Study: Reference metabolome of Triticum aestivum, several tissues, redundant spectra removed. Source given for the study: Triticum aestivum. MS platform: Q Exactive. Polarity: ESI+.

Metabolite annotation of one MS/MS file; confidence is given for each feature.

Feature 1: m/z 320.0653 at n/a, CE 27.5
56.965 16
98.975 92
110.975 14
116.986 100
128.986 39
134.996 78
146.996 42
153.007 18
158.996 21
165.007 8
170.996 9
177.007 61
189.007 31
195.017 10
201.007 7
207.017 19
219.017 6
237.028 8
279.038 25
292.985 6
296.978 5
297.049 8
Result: No annotation.

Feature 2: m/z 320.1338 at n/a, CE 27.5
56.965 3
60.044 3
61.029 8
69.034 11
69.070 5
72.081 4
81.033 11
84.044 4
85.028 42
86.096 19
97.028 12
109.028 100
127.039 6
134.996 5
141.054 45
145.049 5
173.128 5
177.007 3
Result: Composition C13H22NO8+; not identified further.
Annotated peaks: 61.029: C2H5O2+; 69.034: C4H5O+; 69.070: C5H9+; 81.033: C5H5O+; 85.028: C4H5O2+; 97.028: C5H5O2+; 109.028: C6H5O2+; 127.039: C6H7O3+; 141.054: C7H9O3+; 145.049: C6H9O4+

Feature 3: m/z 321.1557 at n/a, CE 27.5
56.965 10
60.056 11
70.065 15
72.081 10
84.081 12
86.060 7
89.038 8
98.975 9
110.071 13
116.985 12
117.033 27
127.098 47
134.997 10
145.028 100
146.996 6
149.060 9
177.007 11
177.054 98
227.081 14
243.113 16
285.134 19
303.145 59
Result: Best ion formula, uncertain: C15H21N4O4+.
Annotated peaks: 70.065: C4H8N+; 72.081: C4H10N+; 84.081: C5H10N+; 86.060: C4H8NO+; 89.038: C7H5+; 110.071: C5H8N3+; 117.033: C8H5O+; 127.098: C5H11N4+; 145.028: C9H5O2+; 149.060: C9H9O2+; 177.054: C10H9O3+; 227.081: C13H11N2O2+ loss of C2H10N2O2; 243.113: C14H15N2O2+ loss of CH6N2O2; 285.134: C15H17N4O2+ loss of 2 H2O; 303.145: C15H19N4O3+ loss of H2O

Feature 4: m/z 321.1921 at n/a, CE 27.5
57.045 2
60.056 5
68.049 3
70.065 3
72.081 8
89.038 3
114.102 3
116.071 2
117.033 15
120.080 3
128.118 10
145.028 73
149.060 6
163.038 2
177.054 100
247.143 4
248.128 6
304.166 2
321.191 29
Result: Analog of Feruloyl agmatine (COc1cc(C=CC(=O)NCCCCN=C(N)N)ccc1O); mass difference +14.0157, +CH2. Formula C16H24N4O3, [M+H]+. Treat the relationship as a lead only.
Annotated peaks: 114.102: C5H12N3+; 117.033: C8H5O+; 128.118: C6H14N3+; 145.028: C9H5O2+; 149.060: C9H9O2+; 177.054: C10H9O3+; 247.143: C14H19N2O2+ loss of C2H6N2O; 248.128: C14H18NO3+ loss of C2H7N3; 304.166: C16H22N3O3+ loss of NH3; 321.191: C16H25N4O3+ (precursor)

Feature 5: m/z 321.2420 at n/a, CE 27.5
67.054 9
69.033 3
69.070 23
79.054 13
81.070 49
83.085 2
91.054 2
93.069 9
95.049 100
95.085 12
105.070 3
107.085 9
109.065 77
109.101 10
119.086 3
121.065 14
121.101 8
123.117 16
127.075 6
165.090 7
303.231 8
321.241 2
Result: Composition C20H33O3+; not identified further.
Annotated peaks: 67.054: C5H7+; 69.070: C5H9+; 79.054: C6H7+; 81.070: C6H9+; 93.069: C7H9+; 95.049: C6H7O+; 95.085: C7H11+; 107.085: C8H11+; 109.065: C7H9O+; 109.101: C8H13+; 121.065: C8H9O+; 121.101: C9H13+; 123.117: C9H15+; 127.075: C7H11O2+; 165.090: C10H13O2+; 303.231: C20H31O2+ loss of H2O; 321.241: C20H33O3+ (precursor)
